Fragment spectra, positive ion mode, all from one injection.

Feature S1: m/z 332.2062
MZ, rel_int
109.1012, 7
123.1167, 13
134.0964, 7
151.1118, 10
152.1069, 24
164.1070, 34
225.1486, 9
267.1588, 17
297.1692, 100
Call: Composition C16H30NO6+; not identified further. Estimated probability 1.00. RT = 200 s.
Peak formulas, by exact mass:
- 109.1012 = C8H13+
- 123.1167 = C9H15+
- 151.1118 = C10H15O+
- 152.1069 = C9H14NO+
- 164.1070 = C10H14NO+
- 225.1486 = C13H21O3+
- 267.1588 = C15H23O4+ loss of CH7NO2
- 297.1692 = C16H25O5+ loss of H2O + NH3

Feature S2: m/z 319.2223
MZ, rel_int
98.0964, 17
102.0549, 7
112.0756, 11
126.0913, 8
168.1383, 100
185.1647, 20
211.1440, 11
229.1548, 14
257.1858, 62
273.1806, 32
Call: Likely formula C15H30N2O5 ([M+H]+, ion C15H31N2O5+). Estimated probability 0.95. RT = 200 s.
Peak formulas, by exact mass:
- 98.0964 = C6H12N+
- 102.0549 = C4H8NO2+
- 112.0756 = C6H10NO+
- 126.0913 = C7H12NO+
- 168.1383 = C10H18NO+
- 185.1647 = C10H21N2O+
- 229.1548 = C11H21N2O3+ loss of C4H10O2
- 257.1858 = C13H25N2O3+ loss of C2H6O2
- 273.1806 = C13H25N2O4+ loss of C2H6O

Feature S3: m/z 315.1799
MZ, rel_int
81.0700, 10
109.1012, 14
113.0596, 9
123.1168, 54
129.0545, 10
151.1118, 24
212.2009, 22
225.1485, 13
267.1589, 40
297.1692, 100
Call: Composition C16H27O6+; not identified further. Estimated probability 0.93. RT = 200 s.
Peak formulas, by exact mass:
- 81.0700 = C6H9+
- 109.1012 = C8H13+
- 113.0596 = C6H9O2+
- 123.1168 = C9H15+
- 129.0545 = C6H9O3+
- 151.1118 = C10H15O+
- 225.1485 = C13H21O3+ loss of C3H6O3
- 267.1589 = C15H23O4+ loss of CH4O2
- 297.1692 = C16H25O5+ loss of H2O

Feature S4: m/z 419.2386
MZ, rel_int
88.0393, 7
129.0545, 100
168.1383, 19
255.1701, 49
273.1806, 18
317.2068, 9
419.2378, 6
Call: Likely formula C19H34N2O8 ([M+H]+, ion C19H35N2O8+). Estimated probability 0.97. RT = 201 s.
Peak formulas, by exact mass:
- 88.0393 = C3H6NO2+
- 129.0545 = C6H9O3+
- 168.1383 = C10H18NO+
- 255.1701 = C13H23N2O3+
- 273.1806 = C13H25N2O4+
- 317.2068 = C15H29N2O5+
- 419.2378 = precursor

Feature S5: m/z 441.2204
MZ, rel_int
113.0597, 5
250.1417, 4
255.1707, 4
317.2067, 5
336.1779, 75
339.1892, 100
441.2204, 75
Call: Likely formula C19H34N2O8 ([M+Na]+, ion C19H34N2NaO8+). Estimated probability 0.96. RT = 201 s.
Peak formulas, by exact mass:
- 113.0597 = C6H9O2+
- 250.1417 = C12H21NNaO3+
- 255.1707 = C13H23N2O3+
- 317.2067 = C15H29N2O5+
- 336.1779 = C16H27NNaO5+
- 339.1892 = C15H28N2NaO5+
- 441.2204 = precursor

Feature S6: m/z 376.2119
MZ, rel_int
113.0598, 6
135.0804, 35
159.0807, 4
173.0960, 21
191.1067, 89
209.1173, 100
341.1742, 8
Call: C21H26O5, seen as [M+NH4]+. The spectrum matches Bisphenol A (2,3-dihydroxypropyl) glycidyl ether, CC(C)(c1ccc(OCC(O)CO)cc1)c1ccc(OCC2CO2)cc1 (MSI level 2). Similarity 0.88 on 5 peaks. RT = 205 s.
Peak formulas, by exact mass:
- 135.0804 = C9H11O+
- 173.0960 = C12H13O+
- 191.1067 = C12H15O2+ (*C(C)(C)c1ccc(OCC2CO2)cc1)
- 209.1173 = C12H17O3+ (*C(C)(C)c1ccc(OCC(O)CO)cc1)
- 341.1742 = C21H25O4+ loss of H2O + NH3

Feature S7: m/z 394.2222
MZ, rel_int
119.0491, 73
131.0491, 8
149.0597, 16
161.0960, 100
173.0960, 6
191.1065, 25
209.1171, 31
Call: Composition C21H32NO6+; not identified further. Estimated probability 0.99. RT = 205 s.
Peak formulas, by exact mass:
- 119.0491 = C8H7O+
- 131.0491 = C9H7O+
- 149.0597 = C9H9O2+
- 161.0960 = C11H13O+
- 173.0960 = C12H13O+
- 191.1065 = C12H15O2+
- 209.1171 = C12H17O3+

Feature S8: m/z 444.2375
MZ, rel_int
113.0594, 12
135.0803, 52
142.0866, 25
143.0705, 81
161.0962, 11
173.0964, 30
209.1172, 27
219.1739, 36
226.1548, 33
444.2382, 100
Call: Likely formula C25H33NO6 ([M+H]+, ion C25H34NO6+). Likely class: Benzene and substituted derivatives. Estimated probability 0.94. RT = 211 s.
Peak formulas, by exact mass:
- 113.0594 = C6H9O2+
- 135.0803 = C9H11O+
- 142.0866 = C7H12NO2+
- 143.0705 = C7H11O3+
- 161.0962 = C11H13O+
- 173.0964 = C12H13O+
- 209.1172 = C12H17O3+
- 219.1739 = C15H23O+
- 444.2382 = precursor
Ranked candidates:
- C=C(C)C(=O)OCC(O)COc1ccc(C(C)(C)c2ccc(OCC(O)CN)cc2)cc1 as [M+H]+ (in silico) (9%)
- C=C(C)C(=O)OCC(O)COc1ccc(C(C)(C)c2ccc(OCC3CO3)cc2)cc1 as [M+NH4]+ (4%)
- something else (87%)

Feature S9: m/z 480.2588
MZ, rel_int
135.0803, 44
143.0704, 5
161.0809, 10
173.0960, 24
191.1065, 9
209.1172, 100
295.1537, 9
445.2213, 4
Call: Likely formula C25H34O8 ([M+NH4]+, ion C25H38NO8+). Likely class: Benzene and substituted derivatives. Estimated probability 0.99. RT = 213 s.
Peak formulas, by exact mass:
- 135.0803 = C9H11O+
- 143.0704 = C7H11O3+
- 161.0809 = C7H13O4+
- 173.0960 = C12H13O+
- 191.1065 = C12H15O2+
- 209.1172 = C12H17O3+
- 295.1537 = C16H23O5+
- 445.2213 = C25H33O7+ loss of H2O + NH3

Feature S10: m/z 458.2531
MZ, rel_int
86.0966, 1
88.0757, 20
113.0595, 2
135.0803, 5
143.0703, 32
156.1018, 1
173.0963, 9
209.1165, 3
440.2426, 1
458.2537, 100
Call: Likely formula C26H35NO6 ([M+H]+, ion C26H36NO6+). Estimated probability 0.93. RT = 214 s.
Peak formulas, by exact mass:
- 86.0966 = C5H12N+
- 88.0757 = C4H10NO+
- 113.0595 = C6H9O2+
- 135.0803 = C9H11O+
- 143.0703 = C7H11O3+
- 156.1018 = C8H14NO2+
- 173.0963 = C12H13O+
- 209.1165 = C12H17O3+
- 440.2426 = C26H34NO5+ loss of H2O
- 458.2537 = precursor
Ranked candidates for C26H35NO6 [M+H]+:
- C=C(C)C(=O)OCC(O)COc1ccc(C(C)(C)c2ccc(OCC(O)CNC)cc2)cc1 (in silico) (18%)
- something else (82%)

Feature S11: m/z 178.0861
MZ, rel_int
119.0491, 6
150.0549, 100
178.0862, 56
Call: Likely formula C10H11NO2 ([M+H]+, ion C10H12NO2+). Estimated probability 0.90. RT = 216 s.
Peak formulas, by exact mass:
- 119.0491 = C8H7O+ loss of C2H5NO
- 150.0549 = C8H8NO2+ loss of C2H4
- 178.0862 = precursor
Ranked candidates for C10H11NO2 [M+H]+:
- 4-(azetidin-1-yl)benzoic acid, O=C(O)c1ccc(N2CCC2)cc1 (5%)
- 1,2,3,4-tetrahydroquinoline-6-carboxylic acid, O=C(O)c1ccc2c(c1)CCCN2 (5%)
- something else (90%)

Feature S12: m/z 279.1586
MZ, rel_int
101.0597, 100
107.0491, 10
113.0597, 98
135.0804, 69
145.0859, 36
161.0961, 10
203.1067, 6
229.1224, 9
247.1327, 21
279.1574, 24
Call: Ion formula probably C16H23O4+. Estimated probability 0.53. RT = 216 s.
Peak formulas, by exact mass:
- 101.0597 = C5H9O2+
- 107.0491 = C7H7O+
- 113.0597 = C6H9O2+
- 135.0804 = C9H11O+
- 145.0859 = C7H13O3+
- 161.0961 = C11H13O+
- 203.1067 = C13H15O2+ loss of C3H8O2
- 229.1224 = C15H17O2+ loss of CH6O2
- 247.1327 = C15H19O3+ loss of CH4O
- 279.1574 = precursor

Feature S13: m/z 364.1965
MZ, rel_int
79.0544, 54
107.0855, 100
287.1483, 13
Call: Likely formula C16H26O8 ([M+NH4]+, ion C16H30NO8+). Estimated probability 0.99. RT = 217 s.
Peak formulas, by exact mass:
- 79.0544 = C6H7+
- 107.0855 = C8H11+
- 287.1483 = C14H23O6+ loss of C2H7NO2
Ranked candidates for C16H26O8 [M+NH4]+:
- 3,6,8-triacetyloxyoctyl acetate, CC(=O)OCCC(CCC(CCOC(C)=O)OC(C)=O)OC(C)=O (20%)
- [6-acetyloxy-2,5-bis(acetyloxymethyl)hexyl] acetate, CC(=O)OCC(CCC(COC(C)=O)COC(C)=O)COC(C)=O (8%)
- 2,7,8-triacetyloxyoctyl acetate, CC(=O)OCC(CCCCC(COC(C)=O)OC(C)=O)OC(C)=O (4%)
- (3,5,6-triacetyloxy-2-methylheptyl) acetate, CC(=O)OCC(C)C(CC(OC(C)=O)C(C)OC(C)=O)OC(C)=O (4%)
- something else (64%)

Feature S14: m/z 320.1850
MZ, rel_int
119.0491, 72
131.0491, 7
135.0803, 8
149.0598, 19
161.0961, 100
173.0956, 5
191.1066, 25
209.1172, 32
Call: Composition C18H26NO4+; not identified further. Estimated probability 1.00. RT = 217 s.
Peak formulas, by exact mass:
- 119.0491 = C8H7O+
- 131.0491 = C9H7O+
- 135.0803 = C9H11O+
- 149.0598 = C9H9O2+
- 161.0961 = C11H13O+
- 173.0956 = C12H13O+
- 191.1066 = C12H15O2+
- 209.1172 = C12H17O3+

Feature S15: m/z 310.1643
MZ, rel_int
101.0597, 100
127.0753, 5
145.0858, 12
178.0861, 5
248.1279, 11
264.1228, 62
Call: Composition C16H24NO5+; not identified further. Estimated probability 0.97. RT = 220 s.
Peak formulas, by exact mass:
- 101.0597 = C5H9O2+
- 127.0753 = C7H11O2+
- 145.0858 = C7H13O3+
- 178.0861 = C10H12NO2+
- 248.1279 = C14H18NO3+ loss of C2H6O2
- 264.1228 = C14H18NO4+ loss of C2H6O

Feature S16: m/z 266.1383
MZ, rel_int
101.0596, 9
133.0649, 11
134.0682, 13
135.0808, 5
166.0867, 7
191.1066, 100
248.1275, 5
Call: Composition C14H20NO4+; not identified further. Estimated probability 0.97. RT = 222 s.
Peak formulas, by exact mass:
- 101.0596 = C5H9O2+
- 133.0649 = C9H9O+
- 135.0808 = C9H11O+
- 166.0867 = C9H12NO2+
- 191.1066 = C12H15O2+ loss of C2H5NO2
- 248.1275 = C14H18NO3+ loss of H2O

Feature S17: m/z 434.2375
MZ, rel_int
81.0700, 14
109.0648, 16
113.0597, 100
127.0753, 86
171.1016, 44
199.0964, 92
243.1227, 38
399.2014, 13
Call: Likely formula C20H32O9 ([M+NH4]+, ion C20H36NO9+). Likely class: Carboxylic acids and derivatives. Estimated probability 0.93. RT = 229 s.
Peak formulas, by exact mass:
- 81.0700 = C6H9+
- 109.0648 = C7H9O+
- 113.0597 = C6H9O2+
- 127.0753 = C7H11O2+
- 171.1016 = C9H15O3+
- 199.0964 = C10H15O4+
- 243.1227 = C12H19O5+
- 399.2014 = C20H31O8+ loss of H2O + NH3

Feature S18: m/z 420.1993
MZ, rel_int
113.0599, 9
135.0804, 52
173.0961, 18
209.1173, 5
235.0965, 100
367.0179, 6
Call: Likely formula C22H26O7 ([M+NH4]+, ion C22H30NO7+). Estimated probability 0.97. RT = 229 s.
Peak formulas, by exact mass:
- 113.0599 = C6H9O2+
- 135.0804 = C9H11O+
- 173.0961 = C12H13O+
- 209.1173 = C12H17O3+
- 235.0965 = C13H15O4+
Ranked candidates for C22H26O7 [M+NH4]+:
- CC(C)(c1ccc(OCC(O)CO)cc1)c1ccc(OCC2COC(=O)O2)cc1 (in silico) (21%)
- something else (79%)

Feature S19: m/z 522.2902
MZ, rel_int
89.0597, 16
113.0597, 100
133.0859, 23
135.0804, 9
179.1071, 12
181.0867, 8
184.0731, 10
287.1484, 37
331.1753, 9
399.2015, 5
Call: Likely formula C24H40O11 ([M+NH4]+, ion C24H44NO11+). Estimated probability 0.86. RT = 234 s.
Peak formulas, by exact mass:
- 89.0597 = C4H9O2+
- 113.0597 = C6H9O2+
- 133.0859 = C6H13O3+
- 135.0804 = C9H11O+
- 179.1071 = C11H15O2+
- 181.0867 = C10H13O3+
- 287.1484 = C14H23O6+
- 331.1753 = C16H27O7+

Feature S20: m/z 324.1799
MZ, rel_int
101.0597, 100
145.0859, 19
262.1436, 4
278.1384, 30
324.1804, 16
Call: Composition C17H26NO5+; not identified further. Estimated probability 0.99. RT = 242 s.
Peak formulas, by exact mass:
- 101.0597 = C5H9O2+
- 145.0859 = C7H13O3+
- 262.1436 = C15H20NO3+ loss of C2H6O2
- 278.1384 = C15H20NO4+ loss of C2H6O
- 324.1804 = precursor

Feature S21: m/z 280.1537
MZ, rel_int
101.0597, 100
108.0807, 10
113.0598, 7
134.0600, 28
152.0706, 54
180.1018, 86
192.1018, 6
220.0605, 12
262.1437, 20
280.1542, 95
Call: Composition C15H22NO4+; not identified further. Likely class: Benzene and substituted derivatives. Estimated probability 0.99. RT = 242 s.
Peak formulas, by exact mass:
- 101.0597 = C5H9O2+
- 108.0807 = C7H10N+
- 113.0598 = C6H9O2+
- 134.0600 = C8H8NO+
- 152.0706 = C8H10NO2+
- 180.1018 = C10H14NO2+
- 192.1018 = C11H14NO2+ loss of C4H8O2
- 262.1437 = C15H20NO3+ loss of H2O
- 280.1542 = precursor

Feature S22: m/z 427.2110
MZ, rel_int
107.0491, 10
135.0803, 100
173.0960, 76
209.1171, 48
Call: Composition C25H31O6+; not identified further. Estimated probability 0.98. RT = 245 s.
Peak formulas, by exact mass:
- 107.0491 = C7H7O+
- 135.0803 = C9H11O+
- 173.0960 = C12H13O+
- 209.1171 = C12H17O3+

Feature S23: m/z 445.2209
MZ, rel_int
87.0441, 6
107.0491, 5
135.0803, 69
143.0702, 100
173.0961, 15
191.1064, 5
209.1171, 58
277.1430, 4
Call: Likely formula C25H32O7 ([M+H]+, ion C25H33O7+). Likely class: Benzene and substituted derivatives. Estimated probability 0.98. RT = 246 s.
Peak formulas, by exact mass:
- 87.0441 = C4H7O2+
- 107.0491 = C7H7O+
- 135.0803 = C9H11O+
- 143.0702 = C7H11O3+
- 173.0961 = C12H13O+
- 191.1064 = C12H15O2+
- 209.1171 = C12H17O3+
- 277.1430 = C16H21O4+
Ranked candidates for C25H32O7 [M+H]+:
- C=C(C)C(=O)OCC(O)COc1ccc(C(C)(C)c2ccc(OCC(O)CO)cc2)cc1 (in silico) (19%)
- CC=CC(=O)OCC(O)COc1ccc(C(C)(C)c2ccc(OCC(O)CO)cc2)cc1 (in silico) (3%)
- something else (78%)

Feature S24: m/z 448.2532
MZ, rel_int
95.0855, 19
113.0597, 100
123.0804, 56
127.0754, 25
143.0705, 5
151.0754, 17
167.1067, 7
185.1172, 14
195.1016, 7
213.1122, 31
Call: Likely formula C21H34O9 ([M+NH4]+, ion C21H38NO9+). Likely class: Carboxylic acids and derivatives. Estimated probability 0.98. RT = 247 s.
Peak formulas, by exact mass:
- 95.0855 = C7H11+
- 113.0597 = C6H9O2+
- 123.0804 = C8H11O+
- 127.0754 = C7H11O2+
- 143.0705 = C7H11O3+
- 151.0754 = C9H11O2+
- 167.1067 = C10H15O2+
- 185.1172 = C10H17O3+
- 195.1016 = C11H15O3+
- 213.1122 = C11H17O4+

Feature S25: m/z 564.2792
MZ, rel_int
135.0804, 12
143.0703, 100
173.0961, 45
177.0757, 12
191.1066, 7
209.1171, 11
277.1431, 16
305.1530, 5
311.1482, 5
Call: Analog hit: {(Propane-2,2-diyl)bis[(4,1-phenylene)oxy]-2-hydroxypropane-3,1-diyl} bis(2-methylprop-2-enoate) | C=C(C)C(=O)OCC(O)COc1ccc(C(C)(C)c2ccc(OCC(O)COC(=O)C(=C)C)cc2)cc1 | [M+NH4]+ | delta +34.0055 | +H2O2. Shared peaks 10, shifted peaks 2. Ion C29H42NO10+, neutral C29H38O10. The link is tentative. RT = 248 s.
Peak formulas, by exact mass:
- 135.0804 = C9H11O+
- 143.0703 = C7H11O3+
- 173.0961 = C12H13O+
- 177.0757 = C7H13O5+
- 191.1066 = C12H15O2+
- 209.1171 = C12H17O3+
- 277.1431 = C16H21O4+
- 305.1530 = C21H21O2+
- 311.1482 = C16H23O6+

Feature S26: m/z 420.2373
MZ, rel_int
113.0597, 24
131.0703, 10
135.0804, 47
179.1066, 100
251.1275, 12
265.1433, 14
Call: Likely formula C23H30O6 ([M+NH4]+, ion C23H34NO6+). Estimated probability 0.97. RT = 252 s.
Peak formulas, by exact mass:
- 113.0597 = C6H9O2+
- 131.0703 = C6H11O3+
- 135.0804 = C9H11O+
- 179.1066 = C11H15O2+
- 251.1275 = C14H19O4+
- 265.1433 = C15H21O4+

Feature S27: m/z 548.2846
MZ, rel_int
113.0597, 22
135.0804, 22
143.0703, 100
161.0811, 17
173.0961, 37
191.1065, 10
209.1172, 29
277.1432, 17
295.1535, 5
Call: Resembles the [M+NH4]+ spectrum of {(Propane-2,2-diyl)bis[(4,1-phenylene)oxy]-2-hydroxypropane-3,1-diyl} bis(2-methylprop-2-enoate) (C=C(C)C(=O)OCC(O)COc1ccc(C(C)(C)c2ccc(OCC(O)COC(=O)C(=C)C)cc2)cc1, m/z 530.2748); the precursor differs by +H2O. 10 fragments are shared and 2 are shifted. Ion formula C29H42NO9+. The scaffold is a hypothesis. RT = 267 s.
Peak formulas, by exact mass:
- 135.0804 = C9H11O+
- 143.0703 = C7H11O3+
- 161.0811 = C7H13O4+
- 173.0961 = C12H13O+
- 191.1065 = C12H15O2+
- 209.1172 = C12H17O3+
- 277.1432 = C16H21O4+
- 295.1535 = C16H23O5+

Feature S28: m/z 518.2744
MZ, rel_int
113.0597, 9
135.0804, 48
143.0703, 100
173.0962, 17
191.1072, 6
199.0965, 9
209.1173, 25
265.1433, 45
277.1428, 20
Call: Likely formula C28H36O8 ([M+NH4]+, ion C28H40NO8+). Likely class: Benzene and substituted derivatives. Estimated probability 0.98. RT = 268 s.
Peak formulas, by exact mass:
- 113.0597 = C6H9O2+
- 135.0804 = C9H11O+
- 143.0703 = C7H11O3+
- 173.0962 = C12H13O+
- 191.1072 = C12H15O2+
- 199.0965 = C10H15O4+
- 209.1173 = C12H17O3+
- 265.1433 = C15H21O4+
- 277.1428 = C16H21O4+
Ranked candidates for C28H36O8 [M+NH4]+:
- C=C(C)C(=O)OCC(O)COc1ccc(C(C)(C)c2ccc(OCC(O)COC(=O)CC)cc2)cc1 (in silico) (19%)
- C=CC(O)OCC(O)COc1ccc(C(C)(C)c2ccc(OCC(O)COC3OC3C=C)cc2)cc1 (4%)
- something else (77%)

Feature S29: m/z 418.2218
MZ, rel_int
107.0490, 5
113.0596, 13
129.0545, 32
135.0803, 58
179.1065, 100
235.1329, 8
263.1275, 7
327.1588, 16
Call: Composition C23H32NO6+; not identified further. Likely class: Benzene and substituted derivatives. Estimated probability 1.00. RT = 272 s.
Peak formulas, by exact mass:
- 107.0490 = C7H7O+
- 113.0596 = C6H9O2+
- 129.0545 = C6H9O3+
- 135.0803 = C9H11O+
- 179.1065 = C11H15O2+
- 235.1329 = C14H19O3+
- 263.1275 = C15H19O4+
- 327.1588 = C20H23O4+ loss of C3H9NO2

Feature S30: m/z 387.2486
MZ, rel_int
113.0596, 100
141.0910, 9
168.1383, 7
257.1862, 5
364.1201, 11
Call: Likely formula C19H34N2O6 ([M+H]+, ion C19H35N2O6+). Likely class: Carboxylic acids and derivatives. Estimated probability 0.92. RT = 272 s.
Peak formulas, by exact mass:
- 113.0596 = C6H9O2+
- 141.0910 = C8H13O2+
- 168.1383 = C10H18NO+
- 257.1862 = C13H25N2O3+

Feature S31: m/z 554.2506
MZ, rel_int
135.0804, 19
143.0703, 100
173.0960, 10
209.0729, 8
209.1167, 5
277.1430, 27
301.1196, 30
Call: Likely formula C28H37ClO8 ([M+NH4]+, ion C28H41ClNO8+). Estimated probability 0.96. RT = 275 s.
Peak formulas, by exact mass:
- 135.0804 = C9H11O+
- 143.0703 = C7H11O3+
- 173.0960 = C12H13O+
- 209.0729 = C12H14ClO+
- 209.1167 = C12H17O3+
- 277.1430 = C16H21O4+
- 301.1196 = C15H22ClO4+

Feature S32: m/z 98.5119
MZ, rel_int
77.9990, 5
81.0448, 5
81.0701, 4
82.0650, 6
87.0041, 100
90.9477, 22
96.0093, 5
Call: No confident match or formula. RT = 277 s

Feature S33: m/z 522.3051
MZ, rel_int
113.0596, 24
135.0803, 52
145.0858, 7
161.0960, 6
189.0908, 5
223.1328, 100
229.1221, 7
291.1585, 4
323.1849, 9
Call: Likely formula C28H40O8 ([M+NH4]+, ion C28H44NO8+). Likely class: Benzene and substituted derivatives. Estimated probability 0.98. RT = 284 s.
Peak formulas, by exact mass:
- 113.0596 = C6H9O2+
- 135.0803 = C9H11O+
- 145.0858 = C7H13O3+
- 161.0960 = C11H13O+
- 189.0908 = C12H13O2+
- 223.1328 = C13H19O3+
- 229.1221 = C15H17O2+
- 291.1585 = C17H23O4+
- 323.1849 = C18H27O5+

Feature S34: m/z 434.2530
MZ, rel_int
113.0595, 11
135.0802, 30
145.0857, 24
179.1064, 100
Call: Composition C24H36NO6+; not identified further. Estimated probability 1.00. RT = 284 s.
Peak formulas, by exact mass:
- 113.0595 = C6H9O2+
- 135.0802 = C9H11O+
- 145.0857 = C7H13O3+
- 179.1064 = C11H15O2+

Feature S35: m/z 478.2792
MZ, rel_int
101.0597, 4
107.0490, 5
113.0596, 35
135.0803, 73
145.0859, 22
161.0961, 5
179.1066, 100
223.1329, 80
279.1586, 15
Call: Likely formula C26H36O7 ([M+NH4]+, ion C26H40NO7+). Estimated probability 0.98. RT = 285 s.
Peak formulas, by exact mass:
- 101.0597 = C5H9O2+
- 107.0490 = C7H7O+
- 113.0596 = C6H9O2+
- 135.0803 = C9H11O+
- 145.0859 = C7H13O3+
- 161.0961 = C11H13O+
- 179.1066 = C11H15O2+
- 223.1329 = C13H19O3+
- 279.1586 = C16H23O4+

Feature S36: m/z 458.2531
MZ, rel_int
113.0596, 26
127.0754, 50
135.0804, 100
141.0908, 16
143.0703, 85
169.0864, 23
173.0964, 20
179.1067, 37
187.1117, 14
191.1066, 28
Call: Likely formula C26H32O6 ([M+NH4]+, ion C26H36NO6+). Estimated probability 0.95. RT = 291 s.
Peak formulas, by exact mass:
- 113.0596 = C6H9O2+
- 127.0754 = C7H11O2+
- 135.0804 = C9H11O+
- 141.0908 = C8H13O2+
- 143.0703 = C7H11O3+
- 169.0864 = C9H13O3+
- 173.0964 = C12H13O+
- 179.1067 = C11H15O2+
- 187.1117 = C13H15O+
- 191.1066 = C12H15O2+

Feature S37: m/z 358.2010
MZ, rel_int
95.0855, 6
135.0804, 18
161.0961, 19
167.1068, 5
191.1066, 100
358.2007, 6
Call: [M+NH4]+, C21H24O4, CC(C)(c1ccc(OCC2CO2)cc1)c1ccc(OCC2CO2)cc1, Bisphenol A diglycidyl ether [level 2]. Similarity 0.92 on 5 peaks. RT = 293 s.
Peak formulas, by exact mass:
- 135.0804 = C9H11O+
- 161.0961 = C11H13O+
- 191.1066 = C12H15O2+ (*C(C)(C)c1ccc(OCC2CO2)cc1)
- 358.2007 = precursor

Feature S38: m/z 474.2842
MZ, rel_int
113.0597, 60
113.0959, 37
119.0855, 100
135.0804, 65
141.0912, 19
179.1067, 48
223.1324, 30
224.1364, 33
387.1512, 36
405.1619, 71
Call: Likely formula C27H36O6 ([M+NH4]+, ion C27H40NO6+). Estimated probability 0.94. RT = 296 s.
Peak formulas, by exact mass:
- 113.0597 = C6H9O2+
- 113.0959 = C7H13O+
- 119.0855 = C9H11+
- 135.0804 = C9H11O+
- 141.0912 = C8H13O2+
- 179.1067 = C11H15O2+
- 223.1324 = C13H19O3+

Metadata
Source: Homo sapiens
Instrument: Q Exactive
Sample: method: C18 reverse phase, ESI positive, Q Exactive; extract: methanol-water (1:1); material: tooth powder; clinical group: no disease reported
Data set: phase2 1000 teeth
